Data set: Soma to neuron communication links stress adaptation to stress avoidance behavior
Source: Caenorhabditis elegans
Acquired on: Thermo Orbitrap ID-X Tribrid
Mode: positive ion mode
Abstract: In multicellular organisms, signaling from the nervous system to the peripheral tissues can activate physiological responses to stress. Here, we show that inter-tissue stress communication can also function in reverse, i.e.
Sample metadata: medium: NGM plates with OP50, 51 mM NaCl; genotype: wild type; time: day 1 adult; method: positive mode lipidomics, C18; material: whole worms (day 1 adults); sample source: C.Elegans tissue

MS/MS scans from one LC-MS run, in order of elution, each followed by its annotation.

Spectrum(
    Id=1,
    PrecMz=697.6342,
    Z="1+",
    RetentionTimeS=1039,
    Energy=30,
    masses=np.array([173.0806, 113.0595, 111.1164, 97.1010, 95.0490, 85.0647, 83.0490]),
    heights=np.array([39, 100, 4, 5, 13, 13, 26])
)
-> Formula C43H84O6 ([M+H]+), rings plus double bonds: 2. No structure assigned.
Fragment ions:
  173.0806: C8H13O4+
  113.0595: C6H9O2+
  97.1010: C7H13+
  95.0490: C6H7O+
  85.0647: C5H9O+
  83.0490: C5H7O+

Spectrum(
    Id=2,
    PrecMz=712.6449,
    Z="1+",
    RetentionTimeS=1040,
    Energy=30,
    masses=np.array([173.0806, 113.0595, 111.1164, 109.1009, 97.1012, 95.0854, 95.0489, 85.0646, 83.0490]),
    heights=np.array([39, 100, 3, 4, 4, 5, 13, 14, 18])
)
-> Likely formula C43H82O6 ([M+NH4]+, ion C43H86NO6+). (p = 0.88).
Fragment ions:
  173.0806: C8H13O4+
  113.0595: C6H9O2+
  109.1009: C8H13+
  97.1012: C7H13+
  95.0854: C7H11+
  95.0489: C6H7O+
  85.0646: C5H9O+
  83.0490: C5H7O+

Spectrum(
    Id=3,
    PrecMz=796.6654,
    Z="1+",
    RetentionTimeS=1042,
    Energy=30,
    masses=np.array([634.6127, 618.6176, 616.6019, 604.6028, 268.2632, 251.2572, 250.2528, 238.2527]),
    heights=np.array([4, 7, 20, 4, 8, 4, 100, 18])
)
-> Likely formula C47H89NO8 ([M+H]+, ion C47H90NO8+). (p = 0.99).
Fragment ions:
  634.6127: C41H80NO3+
  618.6176: C41H80NO2+
  616.6019: C41H78NO2+
  604.6028: C40H78NO2+
  268.2632: C17H34NO+
  250.2528: C17H32N+
  238.2527: C16H32N+

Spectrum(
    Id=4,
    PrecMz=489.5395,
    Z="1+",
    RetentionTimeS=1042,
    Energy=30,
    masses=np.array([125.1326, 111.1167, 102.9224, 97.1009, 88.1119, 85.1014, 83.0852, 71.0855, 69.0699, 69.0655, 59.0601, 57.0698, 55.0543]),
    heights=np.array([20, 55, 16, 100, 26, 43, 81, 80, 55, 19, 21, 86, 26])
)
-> The ion is best explained as C35H69+.
Fragment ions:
  125.1326: C9H17+
  111.1167: C8H15+
  97.1009: C7H13+
  85.1014: C6H13+
  83.0852: C6H11+
  71.0855: C5H11+
  69.0699: C5H9+
  57.0698: C4H9+
  55.0543: C4H7+

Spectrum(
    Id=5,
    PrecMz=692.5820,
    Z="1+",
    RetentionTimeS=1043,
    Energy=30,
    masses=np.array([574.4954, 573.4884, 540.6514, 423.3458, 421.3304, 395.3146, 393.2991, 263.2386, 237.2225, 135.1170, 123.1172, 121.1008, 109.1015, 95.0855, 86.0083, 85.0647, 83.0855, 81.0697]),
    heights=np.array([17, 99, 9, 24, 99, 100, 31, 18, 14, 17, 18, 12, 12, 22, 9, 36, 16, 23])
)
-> The ion is C42H78NO6+. Likely class: Glycerolipids. (p = 0.99).
Fragment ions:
  574.4954: C40H64NO+
  573.4884: C40H63NO+•
  423.3458: C26H47O4+
  421.3304: C26H45O4+
  395.3146: C24H43O4+
  393.2991: C24H41O4+
  135.1170: C10H15+
  123.1172: C9H15+
  121.1008: C9H13+
  109.1015: C8H13+
  95.0855: C7H11+
  85.0647: C5H9O+
  83.0855: C6H11+
  81.0697: C6H9+

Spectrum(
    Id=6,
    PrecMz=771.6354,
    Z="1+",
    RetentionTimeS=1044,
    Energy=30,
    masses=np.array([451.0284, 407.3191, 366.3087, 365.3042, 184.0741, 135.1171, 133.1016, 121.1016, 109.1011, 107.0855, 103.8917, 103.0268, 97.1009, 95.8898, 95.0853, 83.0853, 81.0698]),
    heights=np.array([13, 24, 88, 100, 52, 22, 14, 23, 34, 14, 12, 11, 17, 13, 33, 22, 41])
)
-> [M+H]+ of SM 39:2;O2, C44H87N2O6P (rule-based lipid annotation).
Fragment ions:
  365.3042: C23H41O3+
  135.1171: C10H15+
  133.1016: C10H13+
  121.1016: C9H13+
  109.1011: C8H13+
  107.0855: C8H11+
  97.1009: C7H13+
  95.0853: C7H11+
  83.0853: C6H11+
  81.0698: C6H9+

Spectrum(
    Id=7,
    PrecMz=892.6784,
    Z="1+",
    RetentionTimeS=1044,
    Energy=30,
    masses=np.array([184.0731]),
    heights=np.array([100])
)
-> [M+H]+ of PC 44:5, C52H94NO8P. (p = 0.94).
Fragment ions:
  184.0731: C5H15NO4P+

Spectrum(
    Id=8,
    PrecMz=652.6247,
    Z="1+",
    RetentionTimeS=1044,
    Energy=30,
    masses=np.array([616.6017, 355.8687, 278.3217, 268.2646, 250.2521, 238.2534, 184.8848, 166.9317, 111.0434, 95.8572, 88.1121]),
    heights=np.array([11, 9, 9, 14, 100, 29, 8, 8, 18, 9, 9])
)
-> Likely formula C41H81NO4 ([M+H]+, ion C41H82NO4+). Likely class: Sphingolipids. (p = 0.95).
Fragment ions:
  616.6017: C41H78NO2+ (loss of 2 H2O)
  250.2521: C17H32N+
  238.2534: C16H32N+
  111.0434: C6H7O2+
  88.1121: C5H14N+

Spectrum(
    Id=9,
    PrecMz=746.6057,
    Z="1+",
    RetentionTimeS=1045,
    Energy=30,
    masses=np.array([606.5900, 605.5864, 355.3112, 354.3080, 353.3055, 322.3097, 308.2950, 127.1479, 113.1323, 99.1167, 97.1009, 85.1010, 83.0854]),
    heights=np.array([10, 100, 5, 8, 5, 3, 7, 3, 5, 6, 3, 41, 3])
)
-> The ion is C42H85NO7P+. (p = 1.00).
Fragment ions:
  605.5864: C40H77O3+
  308.2950: C20H38NO+
  113.1323: C8H17+
  99.1167: C7H15+
  85.1010: C6H13+

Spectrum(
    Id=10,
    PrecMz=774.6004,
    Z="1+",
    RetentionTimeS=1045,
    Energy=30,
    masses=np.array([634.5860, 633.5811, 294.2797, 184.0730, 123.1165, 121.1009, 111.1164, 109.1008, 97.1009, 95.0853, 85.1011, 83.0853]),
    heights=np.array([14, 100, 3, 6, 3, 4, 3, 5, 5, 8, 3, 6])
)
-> The ion is C43H85NO8P+. Likely class: Glycerophospholipids. (p = 1.00).
Fragment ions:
  633.5811: C41H77O4+
  184.0730: C5H15NO4P+
  109.1008: C8H13+
  97.1009: C7H13+
  95.0853: C7H11+
  83.0853: C6H11+

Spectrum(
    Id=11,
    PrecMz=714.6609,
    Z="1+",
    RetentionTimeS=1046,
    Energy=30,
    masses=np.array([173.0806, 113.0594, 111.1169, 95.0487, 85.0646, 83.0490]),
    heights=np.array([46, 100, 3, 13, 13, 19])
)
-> Formula only (level 4): C43H84O6, [M+NH4]+.
Fragment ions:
  173.0806: C8H13O4+
  113.0594: C6H9O2+
  95.0487: C6H7O+
  85.0646: C5H9O+
  83.0490: C5H7O+

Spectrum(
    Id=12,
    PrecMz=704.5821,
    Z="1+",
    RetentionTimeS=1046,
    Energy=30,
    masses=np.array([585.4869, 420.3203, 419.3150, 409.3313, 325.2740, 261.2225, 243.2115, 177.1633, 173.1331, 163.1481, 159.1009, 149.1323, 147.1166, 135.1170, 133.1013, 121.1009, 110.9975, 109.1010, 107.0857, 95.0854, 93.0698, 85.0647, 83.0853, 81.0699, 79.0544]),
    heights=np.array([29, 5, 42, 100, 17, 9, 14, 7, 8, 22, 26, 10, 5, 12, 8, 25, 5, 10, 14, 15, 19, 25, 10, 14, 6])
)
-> Best ion formula, uncertain: C43H78NO6+.
Fragment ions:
  585.4869: C38H65O4+
  419.3150: C26H43O4+
  409.3313: C25H45O4+
  325.2740: C20H37O3+
  177.1633: C13H21+
  173.1331: C13H17+
  163.1481: C12H19+
  159.1009: C8H15O3+
  149.1323: C11H17+
  147.1166: C11H15+
  135.1170: C10H15+
  133.1013: C10H13+
  121.1009: C9H13+
  109.1010: C8H13+
  107.0857: C8H11+
  95.0854: C7H11+
  93.0698: C7H9+
  85.0647: C5H9O+
  83.0853: C6H11+
  81.0699: C6H9+
  79.0544: C6H7+

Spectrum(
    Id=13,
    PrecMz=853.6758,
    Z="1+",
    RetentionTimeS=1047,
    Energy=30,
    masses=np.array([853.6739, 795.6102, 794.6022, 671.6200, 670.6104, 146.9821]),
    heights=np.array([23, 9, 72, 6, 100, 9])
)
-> [M+Na]+ of SM 42:1;O3, C47H95N2O7P. (p = 0.96).
Fragment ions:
  853.6739: C47H95N2NaO7P+ precursor
  794.6022: C44H86NNaO7P+ (loss of C3H9N)
  146.9821: C2H5NaO4P+

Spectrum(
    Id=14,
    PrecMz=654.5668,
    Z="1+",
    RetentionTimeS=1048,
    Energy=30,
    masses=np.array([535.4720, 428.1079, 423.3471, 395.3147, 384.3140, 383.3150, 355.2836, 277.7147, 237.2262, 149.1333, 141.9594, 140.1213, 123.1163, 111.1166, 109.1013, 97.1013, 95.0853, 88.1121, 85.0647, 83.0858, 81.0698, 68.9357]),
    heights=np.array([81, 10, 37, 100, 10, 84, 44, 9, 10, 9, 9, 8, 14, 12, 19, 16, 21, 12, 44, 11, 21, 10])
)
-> The ion is C39H76NO6+. Likely class: Glycerolipids. (p = 0.98).
Fragment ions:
  535.4720: C34H63O4+
  423.3471: C26H47O4+
  395.3147: C24H43O4+
  383.3150: C23H43O4+
  355.2836: C21H39O4+
  123.1163: C9H15+
  111.1166: C8H15+
  109.1013: C8H13+
  97.1013: C7H13+
  95.0853: C7H11+
  85.0647: C5H9O+
  83.0858: C6H11+
  81.0698: C6H9+

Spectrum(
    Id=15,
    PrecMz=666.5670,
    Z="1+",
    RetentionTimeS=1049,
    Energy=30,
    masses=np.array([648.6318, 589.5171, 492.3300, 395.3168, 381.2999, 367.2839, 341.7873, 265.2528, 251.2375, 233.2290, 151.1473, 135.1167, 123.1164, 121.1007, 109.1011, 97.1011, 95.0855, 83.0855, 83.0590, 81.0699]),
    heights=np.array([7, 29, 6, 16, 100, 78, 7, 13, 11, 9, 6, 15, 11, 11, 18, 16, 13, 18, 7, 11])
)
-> Likely formula C40H72O6 ([M+NH4]+, ion C40H76NO6+). (p = 0.96).
Fragment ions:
  589.5171: C38H69O4+ (loss of C2H7NO2)
  381.2999: C23H41O4+
  367.2839: C22H39O4+
  265.2528: C18H33O+
  151.1473: C11H19+
  135.1167: C10H15+
  123.1164: C9H15+
  121.1007: C9H13+
  109.1011: C8H13+
  97.1011: C7H13+
  95.0855: C7H11+
  83.0855: C6H11+
  81.0699: C6H9+

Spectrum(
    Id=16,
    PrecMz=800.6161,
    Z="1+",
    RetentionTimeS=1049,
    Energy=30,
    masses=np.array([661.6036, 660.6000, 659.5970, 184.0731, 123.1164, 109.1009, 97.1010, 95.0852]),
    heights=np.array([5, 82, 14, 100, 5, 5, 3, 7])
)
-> The ion is C45H87NO8P+. Likely class: Glycerophospholipids. (p = 1.00).
Fragment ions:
  659.5970: C43H79O4+
  184.0731: C5H15NO4P+
  123.1164: C9H15+
  109.1009: C8H13+
  95.0852: C7H11+

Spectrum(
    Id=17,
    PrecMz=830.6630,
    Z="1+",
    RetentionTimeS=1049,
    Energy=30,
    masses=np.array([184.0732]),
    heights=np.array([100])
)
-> The ion is C47H93NO8P+. Likely class: Glycerophospholipids. (p = 1.00).
Fragment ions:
  184.0732: C5H15NO4P+

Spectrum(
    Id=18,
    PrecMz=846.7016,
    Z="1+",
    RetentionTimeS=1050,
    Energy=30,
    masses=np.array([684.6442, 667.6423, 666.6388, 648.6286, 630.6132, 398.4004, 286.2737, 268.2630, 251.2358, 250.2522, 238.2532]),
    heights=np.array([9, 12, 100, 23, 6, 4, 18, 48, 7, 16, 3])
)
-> Likely formula C48H95NO10 ([M+H]+, ion C48H96NO10+). (p = 0.99).
Fragment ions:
  666.6388: C42H84NO4+
  648.6286: C42H82NO3+
  286.2737: C17H36NO2+
  268.2630: C17H34NO+
  251.2358: C17H31O+
  250.2522: C17H32N+

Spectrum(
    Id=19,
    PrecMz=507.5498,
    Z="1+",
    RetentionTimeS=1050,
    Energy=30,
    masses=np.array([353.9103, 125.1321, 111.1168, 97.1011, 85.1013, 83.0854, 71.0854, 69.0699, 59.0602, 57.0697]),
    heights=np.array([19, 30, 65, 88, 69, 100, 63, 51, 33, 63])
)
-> Best ion formula, uncertain: C35H71O+. (p = 0.64).
Fragment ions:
  125.1321: C9H17+
  111.1168: C8H15+
  97.1011: C7H13+
  85.1013: C6H13+
  83.0854: C6H11+
  71.0854: C5H11+
  69.0699: C5H9+
  57.0697: C4H9+
Possible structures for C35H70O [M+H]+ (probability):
  6-pentatriacontanone, CCCCCCCCCCCCCCCCCCCCCCCCCCCCCC(=O)CCCCC (5%)
  18-pentatriacontanone, CCCCCCCCCCCCCCCCCC(=O)CCCCCCCCCCCCCCCCC (4%)
  pentatriacontan-16-one, CCCCCCCCCCCCCCCCCCCC(=O)CCCCCCCCCCCCCCC (4%)
  pentatriacontan-8-one, CCCCCCCCCCCCCCCCCCCCCCCCCCCC(=O)CCCCCCC (4%)
  not listed (83%)

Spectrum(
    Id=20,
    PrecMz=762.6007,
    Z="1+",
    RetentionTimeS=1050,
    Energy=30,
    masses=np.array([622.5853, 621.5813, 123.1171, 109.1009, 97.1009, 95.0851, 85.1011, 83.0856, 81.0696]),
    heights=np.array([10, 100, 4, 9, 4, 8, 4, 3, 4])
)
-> PE 37:0, C42H84NO8P, [M+H]+; phosphatidylethanolamine by its class-specific fragments.
Fragment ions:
  621.5813: C40H77O4+
  123.1171: C9H15+
  109.1009: C8H13+
  95.0851: C7H11+
  81.0696: C6H9+

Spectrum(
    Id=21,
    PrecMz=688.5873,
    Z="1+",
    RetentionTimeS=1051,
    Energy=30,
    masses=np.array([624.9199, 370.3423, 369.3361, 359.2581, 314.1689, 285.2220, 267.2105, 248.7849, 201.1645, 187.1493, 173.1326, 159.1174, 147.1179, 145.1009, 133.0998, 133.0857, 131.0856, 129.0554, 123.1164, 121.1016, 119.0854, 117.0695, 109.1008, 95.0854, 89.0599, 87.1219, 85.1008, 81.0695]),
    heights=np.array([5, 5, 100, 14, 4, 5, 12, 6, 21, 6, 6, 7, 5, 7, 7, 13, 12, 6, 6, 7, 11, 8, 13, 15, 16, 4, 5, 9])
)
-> Likely formula C43H74O5 ([M+NH4]+, ion C43H78NO5+). Likely class: Glycerolipids. (p = 0.98).
Fragment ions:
  369.3361: C23H45O3+
  359.2581: C23H35O3+
  267.2105: C20H27+
  173.1326: C13H17+
  159.1174: C12H15+
  145.1009: C11H13+
  131.0856: C10H11+
  123.1164: C9H15+
  121.1016: C9H13+
  119.0854: C9H11+
  117.0695: C9H9+
  109.1008: C8H13+
  95.0854: C7H11+
  85.1008: C6H13+
  81.0695: C6H9+

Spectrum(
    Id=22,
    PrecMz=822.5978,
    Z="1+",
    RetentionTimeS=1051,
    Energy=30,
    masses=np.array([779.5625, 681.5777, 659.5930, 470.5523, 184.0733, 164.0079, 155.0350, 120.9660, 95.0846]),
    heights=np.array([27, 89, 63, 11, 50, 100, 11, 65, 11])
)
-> The ion is C45H86NNaO8P+. Likely class: Glycerophospholipids. (p = 0.92).
Fragment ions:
  681.5777: C43H78NaO4+
  659.5930: C41H80NaO4+
  164.0079: C2H8NNaO4P+
  95.0846: C7H11+
